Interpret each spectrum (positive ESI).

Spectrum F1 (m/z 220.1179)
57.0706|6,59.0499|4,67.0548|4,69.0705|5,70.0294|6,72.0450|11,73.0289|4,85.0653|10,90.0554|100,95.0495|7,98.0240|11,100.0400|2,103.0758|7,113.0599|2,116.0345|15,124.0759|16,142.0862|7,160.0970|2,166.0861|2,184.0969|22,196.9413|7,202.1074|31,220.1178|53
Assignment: [M+H]+, C9H17NO5, C(CNC(=O)C(O)C(C)(C)CO)C(=O)O, pantothenic acid [level 2]. Belongs to Organooxygen compounds. Retention time: 0.8 min.
Fragment ions: 220.1178 = C9H18NO5+ (precursor); 202.1074 = C9H16NO4+ (loss of H2O); 184.0969 = C9H14NO3+ (loss of 2 H2O); 166.0861 = C9H12NO2+ (loss of 3 H2O); 160.0970 = C7H14NO3+ (loss of C2H4O2); 142.0862 = C7H12NO2+ (loss of C2H6O3); 124.0759 = C7H10NO+ (loss of C2H8O4); 116.0345 = C4H6NO3+ (loss of C5H12O2); 113.0599 = C6H9O2+ (loss of C3H9NO3); 103.0758 = C5H11O2+ (loss of C4H7NO3); 100.0400 = C4H6NO2+ (loss of C5H12O3); 98.0240 = C4H4NO2+ (loss of C5H14O3); 95.0495 = C6H7O+ (loss of C3H11NO4); 90.0554 = C3H8NO2+ (loss of C6H10O3); 85.0653 = C5H9O+ (loss of C4H9NO4); 73.0289 = C3H5O2+ (loss of C6H13NO3); 72.0450 = C3H6NO+ (loss of C6H12O4); 70.0294 = C3H4NO+ (loss of C6H14O4); 69.0705 = C5H9+ (loss of C4H9NO5); 67.0548 = C5H7+ (loss of C4H11NO5); 59.0499 = C3H7O+ (loss of C6H11NO4); 57.0706 = C4H9+ (loss of C5H9NO5)

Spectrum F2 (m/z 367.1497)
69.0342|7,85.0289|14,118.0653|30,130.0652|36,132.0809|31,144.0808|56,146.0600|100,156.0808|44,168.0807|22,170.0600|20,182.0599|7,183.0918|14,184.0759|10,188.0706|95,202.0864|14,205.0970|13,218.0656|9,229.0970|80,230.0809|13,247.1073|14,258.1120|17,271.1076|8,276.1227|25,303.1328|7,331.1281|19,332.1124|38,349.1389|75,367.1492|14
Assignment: Formula C17H22N2O7, ion [M+H]+. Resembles 1-beta-D-Glucopyranosyl-L-tryptophan (NC(Cc1cn(C2OC(CO)C(O)C(O)C2O)c2ccccc12)C(=O)O) but not peak for peak; possibly an isomer. (Nucleosides, nucleotides, and analogues > Nucleoside and nucleotide analogues). Retention time: 1.2 min.
Fragment ions: 367.1492 = C17H23N2O7+ (precursor); 332.1124 = C17H18NO6+ (loss of H2O + NH3); 276.1227 = C15H18NO4+ (loss of C2H5NO3); 258.1120 = C15H16NO3+ (loss of C2H7NO4); 230.0809 = C13H12NO3+ (loss of C4H11NO4); 229.0970 = C13H13N2O2+ (loss of C4H10O5); 218.0656 = C8H12NO6+ (loss of C9H11NO); 202.0864 = C12H12NO2+ (loss of C5H11NO5); 188.0706 = C11H10NO2+ (loss of C6H13NO5); 184.0759 = C12H10NO+ (loss of C5H13NO6); 183.0918 = C12H11N2+ (loss of C5H12O7); 182.0599 = C12H8NO+ (loss of C5H15NO6); 170.0600 = C11H8NO+ (loss of C6H15NO6); 168.0807 = C12H10N+ (loss of C5H13NO7); 156.0808 = C11H10N+; 146.0600 = C9H8NO+; 144.0808 = C10H10N+; 132.0809 = C9H10N+; 130.0652 = C9H8N+; 118.0653 = C8H8N+; 85.0289 = C4H5O2+

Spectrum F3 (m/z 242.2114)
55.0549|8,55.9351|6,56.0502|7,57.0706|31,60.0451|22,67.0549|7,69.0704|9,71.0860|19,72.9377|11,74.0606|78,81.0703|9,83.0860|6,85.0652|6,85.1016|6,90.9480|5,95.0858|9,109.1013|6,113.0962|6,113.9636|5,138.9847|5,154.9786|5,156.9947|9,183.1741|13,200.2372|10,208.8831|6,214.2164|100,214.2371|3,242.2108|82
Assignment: Composition C14H28NO2+; not identified further. Estimated probability 0.97. Retention time: 1.2 min.
Fragment ions: 242.2108 = C14H28NO2+ (precursor); 214.2164 = C13H28NO+ (loss of CO); 183.1741 = C12H23O+ (loss of C2H5NO); 113.0962 = C7H13O+ (loss of C7H15NO); 109.1013 = C8H13+ (loss of C6H15NO2); 95.0858 = C7H11+ (loss of C7H17NO2); 85.1016 = C6H13+ (loss of C8H15NO2); 85.0652 = C5H9O+ (loss of C9H19NO); 83.0860 = C6H11+ (loss of C8H17NO2); 81.0703 = C6H9+ (loss of C8H19NO2); 74.0606 = C3H8NO+ (loss of C11H20O); 71.0860 = C5H11+ (loss of C9H17NO2); 69.0704 = C5H9+ (loss of C9H19NO2); 67.0549 = C5H7+ (loss of C9H21NO2); 60.0451 = C2H6NO+ (loss of C12H22O); 57.0706 = C4H9+ (loss of C10H19NO2); 56.0502 = C3H6N+ (loss of C11H22O2); 55.0549 = C4H7+ (loss of C10H21NO2)

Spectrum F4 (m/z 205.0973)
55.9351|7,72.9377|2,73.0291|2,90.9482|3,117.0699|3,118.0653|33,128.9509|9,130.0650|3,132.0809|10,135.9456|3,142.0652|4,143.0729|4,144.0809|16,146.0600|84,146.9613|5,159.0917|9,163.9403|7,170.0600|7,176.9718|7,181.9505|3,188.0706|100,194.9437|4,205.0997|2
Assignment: Tryptophan, C11H12N2O2, [M+H]+, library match (level 2). SMILES NC(Cc1c[nH]c2ccccc12)C(=O)O The isomer O=C(O)CNCc1c[nH]c2ccccc12 fits about as well. Compound class: Organoheterocyclic compounds > Indoles and derivatives. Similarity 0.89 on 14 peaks. Retention time: 1.2 min.
Fragment ions: 205.0997 = C11H13N2O2+ (precursor); 188.0706 = C11H10NO2+ (loss of NH3); 170.0600 = C11H8NO+ (loss of H2O + NH3); 159.0917 = C10H11N2+ (loss of CH2O2); 146.0600 = C9H8NO+ (loss of C2H5NO); 144.0809 = C10H10N+ (loss of CH3NO2); 142.0652 = C10H8N+ (loss of CH5NO2); 132.0809 = C9H10N+ (loss of C2H3NO2); 130.0650 = C9H8N+ (loss of C2H5NO2); 118.0653 = C8H8N+ (loss of C3H5NO2); 117.0699 = C9H9+ (loss of C2H4N2O2)

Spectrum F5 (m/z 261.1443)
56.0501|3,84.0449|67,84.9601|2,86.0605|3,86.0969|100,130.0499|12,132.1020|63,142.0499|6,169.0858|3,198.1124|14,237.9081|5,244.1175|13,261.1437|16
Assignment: Neutral formula C11H20N2O5 ([M+H]+); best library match gamma-Glutamylleucine, SMILES O=C(O)C(N)CCC(O)=NC(CC(C)C)C(=O)O. Stereochemistry is not determined. (Organic acids and derivatives > Carboxylic acids and derivatives). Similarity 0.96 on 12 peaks. Retention time: 1.4 min.
Fragment ions: 261.1437 = C11H21N2O5+ (precursor); 244.1175 = C11H18NO5+ (loss of NH3); 198.1124 = C10H16NO3+ (loss of CH5NO2); 169.0858 = C9H13O3+ (loss of C2H8N2O2); 142.0499 = C6H8NO3+ (loss of C5H13NO2); 132.1020 = C6H14NO2+ (loss of C5H7NO3); 130.0499 = C5H8NO3+ (loss of C6H13NO2); 86.0969 = C5H12N+ (loss of C6H9NO5); 86.0605 = C4H8NO+ (loss of C7H13NO4); 84.0449 = C4H6NO+ (loss of C7H15NO4); 56.0501 = C3H6N+

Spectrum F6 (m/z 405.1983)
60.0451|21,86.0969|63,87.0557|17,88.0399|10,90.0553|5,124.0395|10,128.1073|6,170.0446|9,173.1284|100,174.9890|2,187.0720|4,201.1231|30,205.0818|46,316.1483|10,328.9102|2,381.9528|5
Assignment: Likely formula C16H28N4O8 ([M+H]+, ion C16H29N4O8+). Class: Polypeptides. Estimated probability 1.00. Retention time: 1.0 min.
Possible structures for C16H28N4O8 [M+H]+ (probability): 0.17 CC(C)CC(NC(=O)C(N)CO)C(=O)NC(CC(=O)O)C(=O)NC(C)C(=O)O (in silico); 0.83 other
Fragment ions: 205.0818 = C7H13N2O5+; 201.1231 = C9H17N2O3+; 173.1284 = C8H17N2O2+; 170.0446 = C7H8NO4+; 128.1073 = C7H14NO+; 124.0395 = C6H6NO2+; 90.0553 = C3H8NO2+; 88.0399 = C3H6NO2+; 87.0557 = C3H7N2O+; 86.0969 = C5H12N+; 60.0451 = C2H6NO+

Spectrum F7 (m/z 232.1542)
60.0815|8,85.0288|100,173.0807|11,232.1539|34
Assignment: acylcarnitine; CAR 4:0; C11H21NO4; [M+H]+. The spectrum gives chain length, not branching or attachment site. Retention time: 0.9 min.
Fragment ions: 232.1539 = C11H22NO4+ (precursor); 173.0807 = C8H13O4+ (loss of C3H9N); 85.0288 = C4H5O2+ (loss of C7H17NO2); 60.0815 = C3H10N+ (loss of C8H12O4)

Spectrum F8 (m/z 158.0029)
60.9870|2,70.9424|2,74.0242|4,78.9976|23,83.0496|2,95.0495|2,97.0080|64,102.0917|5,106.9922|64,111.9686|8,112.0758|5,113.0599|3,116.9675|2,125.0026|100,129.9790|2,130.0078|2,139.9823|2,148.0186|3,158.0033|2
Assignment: No confident match or formula. Retention time: 1.5 min.

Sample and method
Instrument: Q Exactive
Preparation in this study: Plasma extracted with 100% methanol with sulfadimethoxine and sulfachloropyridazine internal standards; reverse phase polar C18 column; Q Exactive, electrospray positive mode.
Sample metadata: method: polar C18, positive mode, Q Exactive; run type: pooled QC
Data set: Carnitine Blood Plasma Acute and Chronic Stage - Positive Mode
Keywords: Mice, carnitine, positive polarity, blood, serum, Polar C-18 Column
